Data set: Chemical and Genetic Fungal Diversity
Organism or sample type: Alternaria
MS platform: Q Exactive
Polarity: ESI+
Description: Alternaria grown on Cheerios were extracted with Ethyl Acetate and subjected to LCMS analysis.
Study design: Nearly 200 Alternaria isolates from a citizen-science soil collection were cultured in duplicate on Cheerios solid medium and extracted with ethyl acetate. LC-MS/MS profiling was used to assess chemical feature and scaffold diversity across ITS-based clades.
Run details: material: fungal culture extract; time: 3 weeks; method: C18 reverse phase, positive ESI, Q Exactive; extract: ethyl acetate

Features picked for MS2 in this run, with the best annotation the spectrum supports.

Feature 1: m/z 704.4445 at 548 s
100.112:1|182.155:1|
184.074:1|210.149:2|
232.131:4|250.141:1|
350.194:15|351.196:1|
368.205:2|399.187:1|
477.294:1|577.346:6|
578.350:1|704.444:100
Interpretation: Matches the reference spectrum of Enniatin A. Formula C36H63N3O9, ion [M+Na]+, structure CCC(C)C1C(=O)OC(C(C)C)C(=O)N(C)C(C(C)CC)C(=O)OC(C(C)C)C(=O)N(C)C(C(C)CC)C(=O)OC(C(C)C)C(=O)N1C. A positional isomer or stereoisomer could give the same spectrum.

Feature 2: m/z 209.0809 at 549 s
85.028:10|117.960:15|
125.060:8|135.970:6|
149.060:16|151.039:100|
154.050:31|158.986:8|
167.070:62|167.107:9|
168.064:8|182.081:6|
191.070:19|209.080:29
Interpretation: Fragment formulas: 191.070 C11H11O3+, 167.070 C9H11O3+, 151.039 C8H7O3+, 149.060 C9H9O2+. C11H13O4+; most likely C11H12O4 as [M+H]+. No structure assigned. (p = 0.95).
Chance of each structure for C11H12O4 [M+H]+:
  0.08 Cc1cc(O)cc2c1C(=O)CC(C)(O)O2 (in silico)
  0.07 1-(2,4-dihydroxy-6-methylphenyl)butane-1,3-dione, CC(=O)CC(=O)c1c(C)cc(O)cc1O
  0.03 2,5-dihydroxy-2,8-dimethyl-3H-chromen-4-one, Cc1ccc(O)c2c1OC(C)(O)CC2=O
  0.03 2,5-dihydroxy-2,6-dimethyl-3H-chromen-4-one, Cc1ccc2c(c1O)C(=O)CC(C)(O)O2
  0.79 none of these

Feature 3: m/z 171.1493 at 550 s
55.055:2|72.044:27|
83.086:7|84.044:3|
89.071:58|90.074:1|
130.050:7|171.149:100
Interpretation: C9H19N2O+; most likely C9H18N2O as [M+H]+. No structure assigned. (p = 0.92).
Chance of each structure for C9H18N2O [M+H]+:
  0.14 3-Cyclohexyl-1,1-dimethylurea, CN(C)C(=O)NC1CCCCC1
  0.86 none of these

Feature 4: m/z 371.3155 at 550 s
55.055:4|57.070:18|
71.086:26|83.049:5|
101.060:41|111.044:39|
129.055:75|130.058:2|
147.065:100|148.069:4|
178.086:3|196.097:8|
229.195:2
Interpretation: Putatively Di(2-ethylhexyl) adipate (C22H42O4, [M+H]+): CCCCC(CC)COC(=O)CCCCC(=O)OCC(CC)CCCC

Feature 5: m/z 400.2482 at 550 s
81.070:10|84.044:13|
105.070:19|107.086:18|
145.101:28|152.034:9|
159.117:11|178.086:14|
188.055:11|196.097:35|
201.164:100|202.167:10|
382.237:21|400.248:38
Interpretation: Tentative: Altersetin (C24H33NO4, [M+H]+), CC=CC=CC1C=CC2CC(C)CCC2C1(C)C(O)=C1C(=O)C(C(C)O)N=C1O, or a close isomer. Alternative with the same formula: CC=CC=CC1C=CC2CC(C)CCC2C1(C)C(=O)c1c(O)[nH]c(C(C)O)c1O. Class: Organoheterocyclic compounds > Pyrrolines.

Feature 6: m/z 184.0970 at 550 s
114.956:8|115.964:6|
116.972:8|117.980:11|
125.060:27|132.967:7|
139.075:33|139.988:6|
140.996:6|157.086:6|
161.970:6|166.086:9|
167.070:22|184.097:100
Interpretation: Ion formula C9H14NO3+; adduct and structure open. (p = 0.99).
Chance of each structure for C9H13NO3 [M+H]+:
  0.10 3-Aipta, CC(=O)C1=C(O)C(C(C)C)NC1=O
  0.90 none of these

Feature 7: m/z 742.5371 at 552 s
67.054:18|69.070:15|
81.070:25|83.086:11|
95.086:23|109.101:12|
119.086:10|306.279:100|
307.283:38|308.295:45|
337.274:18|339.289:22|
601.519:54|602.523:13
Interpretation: Lipid: PE 36:3 (C41H76NO8P, [M+H]+).

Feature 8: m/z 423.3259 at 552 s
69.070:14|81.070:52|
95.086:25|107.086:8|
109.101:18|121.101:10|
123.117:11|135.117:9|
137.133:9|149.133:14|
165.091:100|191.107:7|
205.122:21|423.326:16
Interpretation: Ion formula C29H43O2+; adduct and structure open. (p = 1.00).
Chance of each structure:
  0.30 Vatiquinone, CC(C)=CCCC(C)=CCCC(C)=CCCC(C)(O)CCC1=C(C)C(=O)C(C)=C(C)C1=O as [M+H-H2O]+
  0.10 CC(C)=CCCC(C)=CC=CC(C)=CCCC1(C)CCc2c(C)c(O)c(C)c(C)c2O1 as [M+H]+
  0.60 none of these

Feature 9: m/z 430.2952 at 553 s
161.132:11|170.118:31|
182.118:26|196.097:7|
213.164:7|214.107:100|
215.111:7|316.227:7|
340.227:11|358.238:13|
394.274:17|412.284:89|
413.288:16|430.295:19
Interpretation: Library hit: CCC(C)c1c(O)c(C(=O)C2C3C(C)CC(C)CC3C=CC2C2(C)OC2C)c(O)n1C; C26H39NO4; [M+H]+. Regioisomers cannot be ruled out by MS2.

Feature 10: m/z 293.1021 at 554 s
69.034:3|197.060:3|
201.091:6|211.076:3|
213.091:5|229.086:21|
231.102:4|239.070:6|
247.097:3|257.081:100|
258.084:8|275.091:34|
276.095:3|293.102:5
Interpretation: [M+H]+, C15H16O6, COc1cc(O)c2c(c1)C1=CC(O)C(O)CC1(C)OC2=O, Altenuene [level 2]

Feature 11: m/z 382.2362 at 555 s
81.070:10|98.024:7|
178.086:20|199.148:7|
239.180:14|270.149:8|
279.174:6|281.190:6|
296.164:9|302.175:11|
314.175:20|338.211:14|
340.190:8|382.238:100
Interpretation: Fragments: 338.211 C22H28NO2+, 314.175 C19H24NO3+, 302.175 C18H24NO3+, 239.180 C18H23+, 178.086 C10H12NO2+, 81.070 C6H9+. Ion formula C24H32NO3+; adduct and structure open. (p = 1.00).
Chance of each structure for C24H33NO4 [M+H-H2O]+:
  0.30 Altersetin, CC=CC=CC1C=CC2CC(C)CCC2C1(C)C(O)=C1C(=O)NC(C(C)O)C1=O
  0.70 none of these

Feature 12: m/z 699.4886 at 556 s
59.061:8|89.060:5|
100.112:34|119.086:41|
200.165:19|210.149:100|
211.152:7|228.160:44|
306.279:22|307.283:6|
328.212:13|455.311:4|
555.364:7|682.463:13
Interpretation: The precursor loses H3N (ammonia) to 682.463. C36H63N3O9, [M+NH4]+: Enniatin A or an isomer (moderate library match). CCC(C)C1C(=O)OC(C(C)C)C(=O)N(C)C(C(C)CC)C(=O)OC(C(C)C)C(=O)N(C)C(C(C)CC)C(=O)OC(C(C)C)C(=O)N1C. Belongs to Organic acids and derivatives / Peptidomimetics.

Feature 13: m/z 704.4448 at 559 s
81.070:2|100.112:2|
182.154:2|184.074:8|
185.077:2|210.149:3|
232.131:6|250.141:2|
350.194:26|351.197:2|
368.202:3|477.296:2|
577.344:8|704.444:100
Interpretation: Formula C36H63N3O9, ion [M+Na]+. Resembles Enniatin A (CCC(C)C1C(=O)OC(C(C)C)C(=O)N(C)C(C(C)CC)C(=O)OC(C(C)C)C(=O)N(C)C(C(C)CC)C(=O)OC(C(C)C)C(=O)N1C) but not peak for peak; possibly an isomer. Compound class: Organic acids and derivatives > Peptidomimetics.

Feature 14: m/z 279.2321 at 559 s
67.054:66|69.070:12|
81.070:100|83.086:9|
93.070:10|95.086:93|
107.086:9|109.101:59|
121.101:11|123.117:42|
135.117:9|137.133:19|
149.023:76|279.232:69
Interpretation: Ion formula C18H31O2+; adduct and structure open. (p = 1.00)

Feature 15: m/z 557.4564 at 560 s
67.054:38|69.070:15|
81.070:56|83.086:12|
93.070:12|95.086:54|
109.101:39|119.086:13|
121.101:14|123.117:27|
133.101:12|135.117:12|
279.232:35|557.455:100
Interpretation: Peaks explained: 95.086 C7H11+, 81.070 C6H9+. Ion formula C36H61O4+; adduct and structure open. (p = 1.00)

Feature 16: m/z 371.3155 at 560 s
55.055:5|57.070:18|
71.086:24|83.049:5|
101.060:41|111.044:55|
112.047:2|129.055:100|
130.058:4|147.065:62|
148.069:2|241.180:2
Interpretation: Assigned ions: 147.065 C6H11O4+, 129.055 C6H9O3+. Di(2-ethylhexyl) adipate, C22H42O4, [M+H]+, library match (level 2). SMILES CCCCC(CC)COC(=O)CCCCC(=O)OCC(CC)CCCC. (Fatty Acyls)

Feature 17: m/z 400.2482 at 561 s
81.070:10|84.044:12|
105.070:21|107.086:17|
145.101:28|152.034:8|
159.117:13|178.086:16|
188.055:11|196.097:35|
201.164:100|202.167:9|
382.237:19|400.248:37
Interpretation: [M+H]+ of Altersetin (C24H33NO4); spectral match. CC=CC=CC1C=CC2CC(C)CCC2C1(C)C(O)=C1C(=O)C(C(C)O)N=C1O The spectrum does not separate it from CC=CC=CC1C=CC2CC(C)CCC2C1(C)C(=O)c1c(O)[nH]c(C(C)O)c1O. Class: Pyrrolines.

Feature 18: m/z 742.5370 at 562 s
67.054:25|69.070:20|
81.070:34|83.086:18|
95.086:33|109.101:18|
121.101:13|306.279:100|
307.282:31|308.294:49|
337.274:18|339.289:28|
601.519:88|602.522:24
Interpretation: phosphatidylethanolamine; PE 36:3; C41H76NO8P; [M+H]+. Sum composition; the individual chains are not resolved.

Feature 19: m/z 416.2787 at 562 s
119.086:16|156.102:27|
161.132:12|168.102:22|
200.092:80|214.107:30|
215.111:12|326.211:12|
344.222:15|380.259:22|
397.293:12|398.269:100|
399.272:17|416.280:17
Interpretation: Level 3: related to the [M+H]+ ion of a known compound, CCC(C)c1c(O)c(C(=O)C2C3C(C)CC(C)CC3C=CC2C2(C)OC2C)c(O)n1C, with -CH2 (-14.0157 Da). 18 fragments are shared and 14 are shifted. Likely C25H37NO4, observed as [M+H]+. Reads as one CH2 fewer (demethylated form or lower homolog). The scaffold is a hypothesis.

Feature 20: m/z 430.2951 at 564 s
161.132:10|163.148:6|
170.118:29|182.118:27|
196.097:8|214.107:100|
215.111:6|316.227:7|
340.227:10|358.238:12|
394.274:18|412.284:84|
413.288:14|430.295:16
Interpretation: Fragment formulas: 412.284 C26H38NO3+, 394.274 C26H36NO2+, 358.238 C22H32NO3+, 214.107 C10H16NO4+, 182.118 C10H16NO2+, 170.118 C9H16NO2+. C26H39NO4, [M+H]+, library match (level 2). SMILES C1(C(=O)c2c(O)c(C(C)CC)n(C)c2O)C2C(C)CC(C)CC2C=CC1C1(C)OC1C

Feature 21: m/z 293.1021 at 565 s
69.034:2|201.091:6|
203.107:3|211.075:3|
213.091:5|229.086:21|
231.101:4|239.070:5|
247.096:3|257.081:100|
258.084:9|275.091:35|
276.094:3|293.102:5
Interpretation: Neutral formula C15H16O6 ([M+H]+); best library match Altenuene, SMILES COc1cc(O)c2c(c1)C1=CC(O)C(O)CC1(C)OC2=O. (Organoheterocyclic compounds / Benzopyrans)

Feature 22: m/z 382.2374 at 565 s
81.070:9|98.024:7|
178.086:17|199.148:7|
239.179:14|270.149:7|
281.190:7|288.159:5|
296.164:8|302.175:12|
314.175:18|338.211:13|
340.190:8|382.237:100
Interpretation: Peaks explained: 314.175 C19H24NO3+, 239.179 C18H23+, 178.086 C10H12NO2+. Ion formula C24H32NO3+; adduct and structure open. (p = 1.00).
Chance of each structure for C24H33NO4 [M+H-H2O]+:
  0.30 Altersetin, CC=CC=CC1C=CC2CC(C)CCC2C1(C)C(O)=C1C(=O)NC(C(C)O)C1=O
  0.70 none of these

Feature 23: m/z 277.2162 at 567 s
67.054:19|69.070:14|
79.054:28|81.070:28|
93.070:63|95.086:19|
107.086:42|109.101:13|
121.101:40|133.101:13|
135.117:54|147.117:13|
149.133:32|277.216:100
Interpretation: Main product ions: 135.117 C10H15+, 121.101 C9H13+, 107.086 C8H11+, 93.070 C7H9+. Ion formula C18H29O2+; adduct and structure open. (p = 1.00)

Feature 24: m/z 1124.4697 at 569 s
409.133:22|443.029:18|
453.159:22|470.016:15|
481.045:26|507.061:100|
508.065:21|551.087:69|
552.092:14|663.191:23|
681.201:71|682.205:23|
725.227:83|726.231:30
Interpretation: Unassigned.

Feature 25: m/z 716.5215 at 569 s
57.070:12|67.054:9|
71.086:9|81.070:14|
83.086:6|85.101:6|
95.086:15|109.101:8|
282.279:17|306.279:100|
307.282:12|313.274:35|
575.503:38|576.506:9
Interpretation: PE 34:2, C39H74NO8P, [M+H]+; phosphatidylethanolamine by its class-specific fragments.

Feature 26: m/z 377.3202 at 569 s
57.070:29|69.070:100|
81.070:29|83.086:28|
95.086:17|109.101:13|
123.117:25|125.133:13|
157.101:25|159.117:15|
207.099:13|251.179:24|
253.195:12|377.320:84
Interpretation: Ion formula C28H41+; adduct and structure open. Likely class: Steroids and steroid derivatives. (p = 1.00)

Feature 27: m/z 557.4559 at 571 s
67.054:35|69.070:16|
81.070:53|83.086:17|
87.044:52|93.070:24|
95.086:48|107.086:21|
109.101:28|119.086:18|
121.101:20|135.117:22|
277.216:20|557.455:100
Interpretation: Assigned ions: 87.044 C4H7O2+, 81.070 C6H9+. Ion formula C36H61O4+; adduct and structure open. (p = 1.00)

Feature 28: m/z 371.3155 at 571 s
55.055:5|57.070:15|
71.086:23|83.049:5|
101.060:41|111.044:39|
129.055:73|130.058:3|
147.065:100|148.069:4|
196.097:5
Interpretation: C22H42O4, seen as [M+H]+. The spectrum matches Di(2-ethylhexyl) adipate, C(CCC)C(CC)COC(=O)CCCCC(=O)OCC(CC)CCCC (MSI level 2). A positional isomer or stereoisomer could give the same spectrum.

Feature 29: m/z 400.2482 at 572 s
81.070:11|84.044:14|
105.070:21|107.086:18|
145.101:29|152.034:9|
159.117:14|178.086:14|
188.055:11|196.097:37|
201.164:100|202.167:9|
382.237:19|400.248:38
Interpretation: C24H33NO4, seen as [M+H]+. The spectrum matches Altersetin, CC=CC=CC1C=CC2CC(C)CCC2C1(C)C(O)=C1C(=O)C(C(C)O)N=C1O (MSI level 2). The spectrum does not separate it from CC=CC=CC1C=CC2CC(C)CCC2C1(C)C(=O)c1c(O)[nH]c(C(C)O)c1O. Compound class: Pyrrolines.

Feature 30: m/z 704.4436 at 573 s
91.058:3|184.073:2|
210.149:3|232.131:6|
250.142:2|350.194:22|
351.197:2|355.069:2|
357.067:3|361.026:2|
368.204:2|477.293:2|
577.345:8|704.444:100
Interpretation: Assigned ions: 577.345 C29H50N2NaO8+, 232.131 C12H19NNaO2+, 210.149 C12H20NO2+. Level 3: C36H63N3O9 | [M+Na]+ | Enniatin A or isomer | CCC(C)C1C(=O)OC(C(C)C)C(=O)N(C)C(C(C)CC)C(=O)OC(C(C)C)C(=O)N(C)C(C(C)CC)C(=O)OC(C(C)C)C(=O)N1C. Belongs to Organic acids and derivatives > Peptidomimetics.

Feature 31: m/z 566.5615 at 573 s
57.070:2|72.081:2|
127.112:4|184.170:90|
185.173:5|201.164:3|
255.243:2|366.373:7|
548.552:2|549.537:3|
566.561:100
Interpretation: C35H72N3O2+; most likely C35H71N3O2 as [M+H]+. No structure assigned. (p = 0.88).
Chance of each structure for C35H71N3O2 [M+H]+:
  0.14 CCCCCCCCCCCCCCCCCCCC(=O)NCCCCNCCCNC(=O)CCCCCCC (in silico)
  0.86 none of these

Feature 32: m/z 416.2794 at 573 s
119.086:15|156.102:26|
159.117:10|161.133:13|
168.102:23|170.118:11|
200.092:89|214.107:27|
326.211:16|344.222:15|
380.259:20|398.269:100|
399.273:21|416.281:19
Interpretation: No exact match. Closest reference: a known compound, CCC(C)c1c(O)c(C(=O)C2C3C(C)CC(C)CC3C=CC2C2(C)OC2C)c(O)n1C ([M+H]+ 430.2952), shifted by -14.0157 (-CH2). 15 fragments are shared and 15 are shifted. So [M+H]+ of C25H37NO4. Probably one CH2 fewer (demethylated form or lower homolog); the site is not known. The scaffold is a hypothesis.

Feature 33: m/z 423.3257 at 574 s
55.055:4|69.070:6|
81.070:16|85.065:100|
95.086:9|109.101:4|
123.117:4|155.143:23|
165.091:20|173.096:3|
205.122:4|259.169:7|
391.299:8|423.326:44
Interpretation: Best ion formula, uncertain: C29H43O2+. (p = 0.72)
